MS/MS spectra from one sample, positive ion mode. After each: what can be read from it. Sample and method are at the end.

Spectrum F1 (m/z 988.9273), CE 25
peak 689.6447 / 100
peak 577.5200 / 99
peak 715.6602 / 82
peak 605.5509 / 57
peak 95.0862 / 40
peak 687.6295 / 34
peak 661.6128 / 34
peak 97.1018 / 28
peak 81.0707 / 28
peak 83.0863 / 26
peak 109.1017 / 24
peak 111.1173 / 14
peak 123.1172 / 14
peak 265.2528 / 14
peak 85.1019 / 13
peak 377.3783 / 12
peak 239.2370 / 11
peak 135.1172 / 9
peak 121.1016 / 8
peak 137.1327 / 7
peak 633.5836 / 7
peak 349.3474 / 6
Level 3: TG 60:2 | C63H118O6 | [M+NH4]+. Only the total of carbons and double bonds is known. Retention time: 1046 s.

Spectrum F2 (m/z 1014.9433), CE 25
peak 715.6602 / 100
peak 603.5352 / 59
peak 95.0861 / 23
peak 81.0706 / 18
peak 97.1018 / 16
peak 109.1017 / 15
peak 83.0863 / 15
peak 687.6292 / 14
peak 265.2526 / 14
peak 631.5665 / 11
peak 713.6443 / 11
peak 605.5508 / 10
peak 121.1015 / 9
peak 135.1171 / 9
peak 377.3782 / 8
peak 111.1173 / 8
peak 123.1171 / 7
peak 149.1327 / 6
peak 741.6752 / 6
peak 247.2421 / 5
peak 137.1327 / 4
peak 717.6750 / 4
Lipid: TG 62:3 (C65H120O6, [M+NH4]+). Retention time: 1049 s.

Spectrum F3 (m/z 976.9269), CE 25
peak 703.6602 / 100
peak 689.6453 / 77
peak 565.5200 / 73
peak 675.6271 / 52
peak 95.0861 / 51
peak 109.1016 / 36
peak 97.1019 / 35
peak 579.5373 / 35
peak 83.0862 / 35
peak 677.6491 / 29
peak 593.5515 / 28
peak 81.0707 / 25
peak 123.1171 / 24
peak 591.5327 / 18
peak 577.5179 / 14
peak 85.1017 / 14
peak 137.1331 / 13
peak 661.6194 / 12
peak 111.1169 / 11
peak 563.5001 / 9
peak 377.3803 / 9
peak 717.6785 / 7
Level 3: TG 59:1 | C62H118O6 | [M+NH4]+. Only the total of carbons and double bonds is known. Retention time: 1052 s.

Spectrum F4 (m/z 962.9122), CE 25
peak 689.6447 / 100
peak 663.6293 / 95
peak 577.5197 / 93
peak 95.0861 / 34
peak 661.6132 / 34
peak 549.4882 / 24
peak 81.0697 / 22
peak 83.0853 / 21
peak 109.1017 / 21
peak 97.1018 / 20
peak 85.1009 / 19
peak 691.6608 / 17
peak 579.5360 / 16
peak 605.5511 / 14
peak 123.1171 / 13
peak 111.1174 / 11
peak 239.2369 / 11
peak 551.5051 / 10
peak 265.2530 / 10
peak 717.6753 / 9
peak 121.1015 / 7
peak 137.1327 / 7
Main product ions: 109.1017 C8H13+, 97.1018 C7H13+, 95.0861 C7H11+, 85.1009 C6H13+, 83.0853 C6H11+, 81.0697 C6H9+. Level 3: TG 58:1 | C61H116O6 | [M+NH4]+. Retention time: 1052 s.

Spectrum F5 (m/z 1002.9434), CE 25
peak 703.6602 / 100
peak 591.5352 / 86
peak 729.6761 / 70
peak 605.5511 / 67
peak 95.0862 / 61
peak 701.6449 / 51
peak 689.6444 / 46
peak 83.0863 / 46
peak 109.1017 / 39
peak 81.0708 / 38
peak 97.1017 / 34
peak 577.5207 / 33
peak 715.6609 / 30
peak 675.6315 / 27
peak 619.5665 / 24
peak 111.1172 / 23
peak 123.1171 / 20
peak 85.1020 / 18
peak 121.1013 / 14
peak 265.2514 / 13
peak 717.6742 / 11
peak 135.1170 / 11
Main product ions: 577.5207 C37H69O4+, 109.1017 C8H13+, 97.1017 C7H13+, 95.0862 C7H11+, 83.0863 C6H11+, 81.0708 C6H9+. Lipid: TG 61:2 (C64H120O6, [M+NH4]+). Retention time: 1052 s.

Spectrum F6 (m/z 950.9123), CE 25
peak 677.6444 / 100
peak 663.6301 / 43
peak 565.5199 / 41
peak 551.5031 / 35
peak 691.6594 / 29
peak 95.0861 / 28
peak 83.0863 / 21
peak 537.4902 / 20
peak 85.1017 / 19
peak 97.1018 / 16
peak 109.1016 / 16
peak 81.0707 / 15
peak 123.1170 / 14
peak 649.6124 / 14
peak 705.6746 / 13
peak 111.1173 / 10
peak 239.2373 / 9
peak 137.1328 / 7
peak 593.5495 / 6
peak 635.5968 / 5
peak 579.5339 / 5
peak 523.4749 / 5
[M+NH4]+ of TG 57:0, C60H116O6 (rule-based lipid annotation). Retention time: 1053 s.

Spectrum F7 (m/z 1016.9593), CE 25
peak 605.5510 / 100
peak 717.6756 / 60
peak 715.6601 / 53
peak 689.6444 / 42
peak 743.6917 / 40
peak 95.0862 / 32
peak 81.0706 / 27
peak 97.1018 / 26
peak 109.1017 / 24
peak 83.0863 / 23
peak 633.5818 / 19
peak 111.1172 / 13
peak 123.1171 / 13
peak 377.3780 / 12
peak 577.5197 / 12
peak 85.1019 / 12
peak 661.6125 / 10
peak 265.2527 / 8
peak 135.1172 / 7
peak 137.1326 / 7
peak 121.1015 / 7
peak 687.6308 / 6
Fragment formulas: 111.1172 C8H15+, 109.1017 C8H13+, 97.1018 C7H13+, 95.0862 C7H11+, 83.0863 C6H11+, 81.0706 C6H9+. triacylglycerol; TG 62:2; C65H122O6; [M+NH4]+. Retention time: 1057 s.

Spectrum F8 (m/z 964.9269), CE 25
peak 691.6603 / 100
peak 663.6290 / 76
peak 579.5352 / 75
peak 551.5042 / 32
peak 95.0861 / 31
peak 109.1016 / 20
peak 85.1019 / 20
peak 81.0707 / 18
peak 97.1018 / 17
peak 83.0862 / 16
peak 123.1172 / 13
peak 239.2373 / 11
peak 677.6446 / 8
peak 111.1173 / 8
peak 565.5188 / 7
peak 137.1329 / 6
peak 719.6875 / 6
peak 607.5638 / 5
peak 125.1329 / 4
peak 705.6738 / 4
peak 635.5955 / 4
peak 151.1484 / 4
Level 3: TG 58:0 | C61H118O6 | [M+NH4]+. Retention time: 1059 s.

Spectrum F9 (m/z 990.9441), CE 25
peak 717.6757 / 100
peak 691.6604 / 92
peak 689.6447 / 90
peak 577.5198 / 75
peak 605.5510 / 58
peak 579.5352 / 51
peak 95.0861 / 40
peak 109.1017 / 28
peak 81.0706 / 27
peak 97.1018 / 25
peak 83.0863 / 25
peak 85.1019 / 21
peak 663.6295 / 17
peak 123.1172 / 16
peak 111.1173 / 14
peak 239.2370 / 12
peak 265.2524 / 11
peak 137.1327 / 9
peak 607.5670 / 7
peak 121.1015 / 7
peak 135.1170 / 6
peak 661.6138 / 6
Fragments: 109.1017 C8H13+, 95.0861 C7H11+. [M+NH4]+ of TG 60:1, C63H120O6 (rule-based lipid annotation). Retention time: 1060 s.

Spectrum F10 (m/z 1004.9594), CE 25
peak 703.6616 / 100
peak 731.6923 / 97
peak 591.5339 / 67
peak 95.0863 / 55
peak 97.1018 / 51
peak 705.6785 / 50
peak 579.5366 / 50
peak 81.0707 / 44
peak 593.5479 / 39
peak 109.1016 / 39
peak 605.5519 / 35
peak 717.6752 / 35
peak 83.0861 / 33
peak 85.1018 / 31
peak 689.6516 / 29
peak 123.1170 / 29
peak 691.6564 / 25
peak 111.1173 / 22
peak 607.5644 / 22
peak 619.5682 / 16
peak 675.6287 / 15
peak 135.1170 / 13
Fragments: 731.6923 C48H91O4+, 703.6616 C46H87O4+, 97.1018 C7H13+, 95.0863 C7H11+. Lipid: TG 61:1 (C64H122O6, [M+NH4]+). Sum composition; the individual chains are not resolved. Retention time: 1064 s.

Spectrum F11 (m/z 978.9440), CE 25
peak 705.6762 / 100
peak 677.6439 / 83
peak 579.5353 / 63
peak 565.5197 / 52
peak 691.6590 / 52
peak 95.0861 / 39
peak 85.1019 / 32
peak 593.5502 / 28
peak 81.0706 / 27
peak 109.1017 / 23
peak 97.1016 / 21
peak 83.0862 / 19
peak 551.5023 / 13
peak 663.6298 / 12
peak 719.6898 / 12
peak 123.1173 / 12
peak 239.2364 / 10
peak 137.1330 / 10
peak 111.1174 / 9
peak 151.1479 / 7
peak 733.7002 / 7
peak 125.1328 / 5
triacylglycerol; TG 59:0; C62H120O6; [M+NH4]+. Retention time: 1066 s.

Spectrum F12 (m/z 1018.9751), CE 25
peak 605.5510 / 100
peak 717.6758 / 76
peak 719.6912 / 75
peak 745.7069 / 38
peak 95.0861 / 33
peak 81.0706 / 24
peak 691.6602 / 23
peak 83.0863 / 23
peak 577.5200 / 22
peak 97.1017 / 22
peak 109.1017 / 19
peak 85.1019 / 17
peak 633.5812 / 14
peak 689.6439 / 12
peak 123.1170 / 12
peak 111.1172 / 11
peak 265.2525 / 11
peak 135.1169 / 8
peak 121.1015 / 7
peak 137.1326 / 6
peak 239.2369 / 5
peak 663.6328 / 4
Level 3: TG 62:1 | C65H124O6 | [M+NH4]+. Retention time: 1072 s.

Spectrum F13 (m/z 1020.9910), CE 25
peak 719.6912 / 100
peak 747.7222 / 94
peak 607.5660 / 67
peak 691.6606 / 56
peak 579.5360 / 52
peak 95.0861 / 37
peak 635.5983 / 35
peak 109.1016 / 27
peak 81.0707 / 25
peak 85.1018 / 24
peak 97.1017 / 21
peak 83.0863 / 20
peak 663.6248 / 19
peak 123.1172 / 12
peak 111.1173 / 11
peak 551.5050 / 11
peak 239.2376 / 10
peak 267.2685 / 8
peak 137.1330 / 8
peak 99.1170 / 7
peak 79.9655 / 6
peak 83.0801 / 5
Assigned ions: 579.5360 C37H71O4+, 95.0861 C7H11+. triacylglycerol; TG 62:0; C65H126O6; [M+NH4]+. Sum composition; the individual chains are not resolved. Retention time: 1080 s.

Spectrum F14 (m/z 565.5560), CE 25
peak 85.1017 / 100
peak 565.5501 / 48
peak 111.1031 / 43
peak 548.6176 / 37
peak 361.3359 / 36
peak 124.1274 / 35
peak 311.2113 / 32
Not annotated. Retention time: 1088 s.

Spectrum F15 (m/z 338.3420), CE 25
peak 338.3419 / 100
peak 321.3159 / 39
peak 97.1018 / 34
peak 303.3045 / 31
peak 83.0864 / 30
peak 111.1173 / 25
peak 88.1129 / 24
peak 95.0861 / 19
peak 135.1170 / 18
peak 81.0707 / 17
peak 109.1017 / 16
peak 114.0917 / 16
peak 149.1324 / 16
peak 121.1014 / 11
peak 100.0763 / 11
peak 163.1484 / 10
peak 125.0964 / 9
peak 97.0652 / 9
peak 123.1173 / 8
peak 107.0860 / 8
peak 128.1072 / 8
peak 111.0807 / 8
Ion C22H44NO+, likely [M+H]+ of C22H43NO; structure open. Likely class: Fatty Acyls. Retention time: 1102 s.

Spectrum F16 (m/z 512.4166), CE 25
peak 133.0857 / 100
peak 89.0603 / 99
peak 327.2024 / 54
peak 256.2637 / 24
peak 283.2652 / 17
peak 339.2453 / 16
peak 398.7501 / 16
Fragments: 327.2024 C14H31O8+, 133.0857 C6H13O3+, 89.0603 C4H9O2+. Ion C26H58NO8+, likely [M+NH4]+ of C26H54O8; structure open. Likely class: Organooxygen compounds. Retention time: 1151 s.
Structure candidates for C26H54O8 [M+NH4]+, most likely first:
- Dodecylheptaglycol, CCCCCCCCCCCCOCCOCCOCCOCCOCCOCCOCCO, p=0.30
- CCCCCCCCCCC(C)OCCOCCOCCOCCOCCOCCOCCO (in silico), p=0.05
- other, p=0.65

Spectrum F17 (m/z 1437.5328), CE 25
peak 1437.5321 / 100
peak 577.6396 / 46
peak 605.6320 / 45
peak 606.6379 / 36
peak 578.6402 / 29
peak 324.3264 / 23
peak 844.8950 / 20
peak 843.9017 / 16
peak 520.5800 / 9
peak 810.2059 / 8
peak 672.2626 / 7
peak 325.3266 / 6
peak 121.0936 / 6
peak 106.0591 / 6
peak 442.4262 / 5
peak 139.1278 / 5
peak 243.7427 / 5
No confident match or formula. Retention time: 1166 s.

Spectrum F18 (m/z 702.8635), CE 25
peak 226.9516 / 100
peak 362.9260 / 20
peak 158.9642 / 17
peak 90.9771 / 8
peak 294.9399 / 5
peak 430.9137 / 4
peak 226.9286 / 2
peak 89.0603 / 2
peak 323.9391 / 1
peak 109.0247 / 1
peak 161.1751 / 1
No annotation. Retention time: 1232 s.

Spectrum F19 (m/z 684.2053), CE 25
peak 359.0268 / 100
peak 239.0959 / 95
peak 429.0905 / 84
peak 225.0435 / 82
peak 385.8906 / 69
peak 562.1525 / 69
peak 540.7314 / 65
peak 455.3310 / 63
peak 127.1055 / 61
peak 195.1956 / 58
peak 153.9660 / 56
Not annotated. Retention time: 1266 s.

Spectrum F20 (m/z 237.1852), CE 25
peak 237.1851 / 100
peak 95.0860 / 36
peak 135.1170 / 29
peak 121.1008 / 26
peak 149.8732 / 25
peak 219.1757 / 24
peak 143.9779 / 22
Ion formula C15H25O2+; adduct and structure open. Retention time: 1289 s.

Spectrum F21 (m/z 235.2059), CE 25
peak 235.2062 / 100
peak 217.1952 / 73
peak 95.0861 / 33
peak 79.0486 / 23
Fragments: 217.1952 C16H25+, 95.0861 C7H11+. Ion formula C16H27O+; adduct and structure open. Retention time: 1296 s.
Structure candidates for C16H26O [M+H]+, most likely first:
- C=C1C2CC(CC2C2CCCC(O)C2)C1(C)C, p=0.28
- 10-tert-butyltetracyclo[6.2.1.13,6.02,7]dodecan-4-ol, CC(C)(C)C1CC2CC1C1C3CC(CC3O)C21, p=0.16
- 2-butyl-4-prop-2-enyl-1-oxaspiro[4.5]dec-3-ene, C=CCC1=CC(CCCC)OC12CCCCC2, p=0.07
- other, p=0.49

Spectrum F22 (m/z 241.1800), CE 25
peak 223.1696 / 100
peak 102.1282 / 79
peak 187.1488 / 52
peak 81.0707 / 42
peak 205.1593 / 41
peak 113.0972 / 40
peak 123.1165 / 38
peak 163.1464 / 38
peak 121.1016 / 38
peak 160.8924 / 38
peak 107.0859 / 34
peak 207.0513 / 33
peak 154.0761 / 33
Fragment formulas: 223.1696 C14H23O2+, 187.1488 C14H19+, 81.0707 C6H9+. Ion formula C14H25O3+; adduct and structure open. Retention time: 1308 s.

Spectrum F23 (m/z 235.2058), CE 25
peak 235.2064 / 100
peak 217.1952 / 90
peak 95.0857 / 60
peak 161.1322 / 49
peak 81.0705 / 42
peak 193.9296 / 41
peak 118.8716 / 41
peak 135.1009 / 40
Ion formula C16H27O+; adduct and structure open. Retention time: 1325 s.
Structure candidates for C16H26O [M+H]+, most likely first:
- 2-butyl-4-prop-2-enyl-1-oxaspiro[4.5]dec-3-ene, C=CCC1=CC(CCCC)OC12CCCCC2, p=0.12
- C=C1C2CC(CC2C2CCCC(O)C2)C1(C)C, p=0.05
- 5-butyl-1,8a-dimethyl-2,3,7,8-tetrahydro-1H-naphthalen-2-ol, CCCCC1=CCCC2(C)C1=CCC(O)C2C, p=0.05
- CC1C(C)C2CC1C1C3CC(C21)C(C)(CO)C3, p=0.03
- other, p=0.75

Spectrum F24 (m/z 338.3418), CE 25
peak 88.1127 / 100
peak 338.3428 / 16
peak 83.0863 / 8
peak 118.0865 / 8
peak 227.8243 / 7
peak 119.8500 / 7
Assigned ions: 88.1127 C5H14N+, 83.0863 C6H11+. Ion formula C22H44NO+; adduct and structure open. Retention time: 1340 s.
Structure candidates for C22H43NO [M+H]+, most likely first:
- N-pentylheptadec-9-enamide, CCCCCCCC=CCCCCCCCC(=O)NCCCCC, p=0.13
- other, p=0.87

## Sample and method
Instrument: Thermo Q Exactive Orbitrap
Run type: pooled QC
Method: positive ion mode
This injection: sample source: Renal cancer cells (RCC4) Factor Value[Ion; material: Renal cancer cells (RCC4); chromatography: Reversed phase; ACQUITY UPLC CSH C18 (150 x 2.1mm,1.7um)
Study: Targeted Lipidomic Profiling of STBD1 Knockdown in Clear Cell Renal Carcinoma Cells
